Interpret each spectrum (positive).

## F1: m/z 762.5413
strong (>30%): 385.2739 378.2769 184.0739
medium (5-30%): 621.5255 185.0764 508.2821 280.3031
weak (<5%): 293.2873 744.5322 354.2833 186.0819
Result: Ion formula C44H77NO7P+; adduct and structure open. Confidence 1.00. RT = 412 s.
Peak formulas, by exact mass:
184.0739 = C5H15NO4P+
378.2769 = C19H41NO4P+
385.2739 = C25H37O3+
508.2821 = C27H43NO6P+
621.5255 = C42H69O3+
744.5322 = C44H75NO6P+

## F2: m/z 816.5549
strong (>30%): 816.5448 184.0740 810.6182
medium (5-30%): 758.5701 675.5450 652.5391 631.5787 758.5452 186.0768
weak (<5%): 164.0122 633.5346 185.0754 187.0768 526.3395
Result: Level 4: C47H79NO8P+. RT = 416 s.
Peak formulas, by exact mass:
184.0740 = C5H15NO4P+
631.5787 = C45H75O+
633.5346 = C40H74O3P+
758.5452 = C45H77NO6P+
816.5448 = precursor

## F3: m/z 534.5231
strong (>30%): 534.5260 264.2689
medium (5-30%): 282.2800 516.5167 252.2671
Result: Ion formula C35H68NO2+; adduct and structure open. Likely class: Sphingolipids. Confidence 1.00. RT = 422 s.
Peak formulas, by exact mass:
264.2689 = C18H34N+
282.2800 = C18H36NO+
516.5167 = C35H66NO+
534.5260 = precursor

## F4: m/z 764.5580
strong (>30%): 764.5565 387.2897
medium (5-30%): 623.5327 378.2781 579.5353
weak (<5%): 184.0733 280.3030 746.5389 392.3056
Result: Ion C44H79NO7P+, likely [M+H]+ of C44H78NO7P; structure open. Likely class: Glycerophospholipids. Confidence 0.99. RT = 423 s.
Peak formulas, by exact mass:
184.0733 = C5H15NO4P+
387.2897 = C25H39O3+
579.5353 = C37H71O4+
764.5565 = precursor

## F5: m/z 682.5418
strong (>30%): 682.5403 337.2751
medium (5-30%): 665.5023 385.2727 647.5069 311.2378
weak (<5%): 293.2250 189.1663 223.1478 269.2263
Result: Ion formula C43H72NO5+; adduct and structure open. Likely class: Glycerolipids. Confidence 1.00. RT = 426 s.
Peak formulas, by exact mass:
311.2378 = C22H31O+
337.2751 = C21H37O3+
385.2727 = C25H37O3+
647.5069 = C43H67O4+
682.5403 = precursor

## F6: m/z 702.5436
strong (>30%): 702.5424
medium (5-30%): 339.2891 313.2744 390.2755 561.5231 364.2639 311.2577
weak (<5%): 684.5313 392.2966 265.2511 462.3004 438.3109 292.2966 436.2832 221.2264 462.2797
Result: Ion C39H77NO7P+, likely [M+H]+ of C39H76NO7P; structure open. Likely class: Glycerophospholipids. Confidence 0.99. RT = 430 s.
Peak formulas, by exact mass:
311.2577 = C19H35O3+
313.2744 = C19H37O3+
339.2891 = C21H39O3+
364.2639 = C25H34NO+
390.2755 = C20H41NO4P+
462.3004 = C23H45NO6P+
561.5231 = C37H69O3+
684.5313 = C39H75NO6P+
702.5424 = precursor

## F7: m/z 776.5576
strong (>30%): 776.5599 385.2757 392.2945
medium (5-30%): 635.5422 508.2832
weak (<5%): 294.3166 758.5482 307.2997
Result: Ion formula C45H79NO7P+; adduct and structure open. Likely class: Glycerophospholipids. Confidence 1.00. RT = 430 s.
Peak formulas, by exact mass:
294.3166 = C20H40N+
307.2997 = C21H39O+
385.2757 = C25H37O3+
508.2832 = C27H43NO6P+
635.5422 = C43H71O3+
758.5482 = C45H77NO6P+
776.5599 = precursor

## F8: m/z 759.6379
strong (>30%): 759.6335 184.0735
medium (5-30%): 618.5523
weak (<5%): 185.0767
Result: [M+H]+ of SM 38:1;O2, C43H87N2O6P (rule-based lipid annotation). Sum composition; the individual chains are not resolved. RT = 433 s.
Peak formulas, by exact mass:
184.0735 = C5H15NO4P+
759.6335 = precursor

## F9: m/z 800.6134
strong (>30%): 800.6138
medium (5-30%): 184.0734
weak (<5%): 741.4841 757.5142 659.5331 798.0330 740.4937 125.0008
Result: Ion formula C45H87NO8P+; adduct and structure open. Likely class: Glycerophospholipids. Confidence 0.92. RT = 434 s.
Peak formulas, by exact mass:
184.0734 = C5H15NO4P+
800.6138 = precursor

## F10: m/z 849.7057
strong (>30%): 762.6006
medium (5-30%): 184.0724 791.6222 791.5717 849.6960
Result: Ion formula C47H98N2O8P+; adduct and structure open. Confidence 0.96. RT = 439 s.
Peak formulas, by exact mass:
184.0724 = C9H12O4+•
762.6006 = C42H85NO8P+

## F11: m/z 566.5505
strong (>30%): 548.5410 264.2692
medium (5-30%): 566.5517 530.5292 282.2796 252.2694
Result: Level 3: Cer 18:1;O2/18:0 | C36H71NO3 | [M+H]+. Double-bond positions are not determined. RT = 443 s.
Peak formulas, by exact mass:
252.2694 = C17H34N+
264.2692 = C18H34N+
282.2796 = C18H36NO+
530.5292 = C36H68NO+
548.5410 = C36H70NO2+
566.5517 = precursor

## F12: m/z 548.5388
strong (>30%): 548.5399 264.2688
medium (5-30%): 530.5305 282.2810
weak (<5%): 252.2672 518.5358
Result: Ion formula C36H70NO2+; adduct and structure open. Likely class: Sphingolipids. Confidence 1.00. RT = 445 s.
Peak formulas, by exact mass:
264.2688 = C18H34N+
530.5305 = C36H68NO+
548.5399 = precursor

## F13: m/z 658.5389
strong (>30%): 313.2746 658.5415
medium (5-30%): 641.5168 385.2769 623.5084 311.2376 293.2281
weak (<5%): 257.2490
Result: Fragments are those of a diacylglycerol. Mass fits DG 16:0_22:6, C41H68O5, as [M+NH4]+. Double-bond positions are not determined. RT = 445 s.
Peak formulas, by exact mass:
293.2281 = C22H29+
311.2376 = C22H31O+
313.2746 = C19H37O3+
641.5168 = C41H69O5+
658.5415 = precursor

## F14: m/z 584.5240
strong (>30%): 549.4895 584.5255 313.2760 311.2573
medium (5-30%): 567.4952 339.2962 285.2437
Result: Ion formula C35H70NO5+; adduct and structure open. Likely class: Glycerolipids. Confidence 1.00. RT = 448 s.
Peak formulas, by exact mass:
285.2437 = C17H33O3+
311.2573 = C19H35O3+
313.2760 = C22H35N+•
549.4895 = C35H65O4+
584.5255 = precursor

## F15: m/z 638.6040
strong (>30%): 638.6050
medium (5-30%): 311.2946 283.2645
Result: Ion formula C40H80NO4+; adduct and structure open. Confidence 0.95. RT = 448 s.
Peak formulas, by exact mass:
283.2645 = C18H35O2+
311.2946 = C20H39O2+
638.6050 = precursor

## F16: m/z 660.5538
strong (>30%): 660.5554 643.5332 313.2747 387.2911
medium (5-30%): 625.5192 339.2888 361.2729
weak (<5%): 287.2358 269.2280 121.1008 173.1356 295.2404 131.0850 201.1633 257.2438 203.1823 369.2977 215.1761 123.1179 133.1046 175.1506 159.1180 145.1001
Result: Lipid: DG 38:5 (C41H70O5, [M+NH4]+). Only the total of carbons and double bonds is known. RT = 456 s.
Peak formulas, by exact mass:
121.1008 = C9H13+
131.0850 = C10H11+
201.1633 = C15H21+
269.2280 = C20H29+
287.2358 = C20H31O+
313.2747 = C19H37O3+
339.2888 = C21H39O3+
361.2729 = C23H37O3+
387.2911 = C25H39O3+
625.5192 = C41H69O4+
643.5332 = C41H71O5+
660.5554 = precursor

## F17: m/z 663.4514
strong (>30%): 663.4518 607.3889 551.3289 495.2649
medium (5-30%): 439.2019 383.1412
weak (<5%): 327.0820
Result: Level 2: Tris(2,4-di-tert-butylphenyl)phosphate | C42H63O4P | [M+H]+ | CC(C)(C)c1ccc(OP(=O)(Oc2ccc(C(C)(C)C)cc2C(C)(C)C)Oc2ccc(C(C)(C)C)cc2C(C)(C)C)c(C(C)(C)C)c1. RT = 456 s.
Peak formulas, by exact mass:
383.1412 = C22H24O4P+
439.2019 = C26H32O4P+
495.2649 = C30H40O4P+
551.3289 = C34H48O4P+
607.3889 = C38H56O4P+
663.4518 = precursor

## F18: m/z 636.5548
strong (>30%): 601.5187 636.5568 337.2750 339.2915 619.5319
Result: Ion formula C39H74NO5+; adduct and structure open. Likely class: Glycerolipids. Confidence 1.00. RT = 458 s.
Peak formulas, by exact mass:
337.2750 = C21H37O3+
601.5187 = C39H69O4+
619.5319 = C39H71O5+
636.5568 = precursor

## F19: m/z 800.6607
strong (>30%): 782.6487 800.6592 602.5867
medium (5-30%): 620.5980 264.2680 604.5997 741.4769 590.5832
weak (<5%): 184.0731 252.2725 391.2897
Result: Ion C46H90NO9+, likely [M+H]+ of C46H89NO9; structure open. Likely class: Fatty Acyls. Confidence 0.99. RT = 462 s.
Peak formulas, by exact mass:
264.2680 = C18H34N+
602.5867 = C40H76NO2+
620.5980 = C40H78NO3+
782.6487 = C46H88NO8+
800.6592 = precursor

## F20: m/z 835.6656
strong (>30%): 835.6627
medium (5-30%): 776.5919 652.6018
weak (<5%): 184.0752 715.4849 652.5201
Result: [M+Na]+ of SM 42:2;O2, C47H93N2O6P. Confidence 0.95. RT = 467 s.
Peak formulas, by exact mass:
184.0752 = C12H10NO+
776.5919 = C44H84NNaO6P+
835.6627 = precursor

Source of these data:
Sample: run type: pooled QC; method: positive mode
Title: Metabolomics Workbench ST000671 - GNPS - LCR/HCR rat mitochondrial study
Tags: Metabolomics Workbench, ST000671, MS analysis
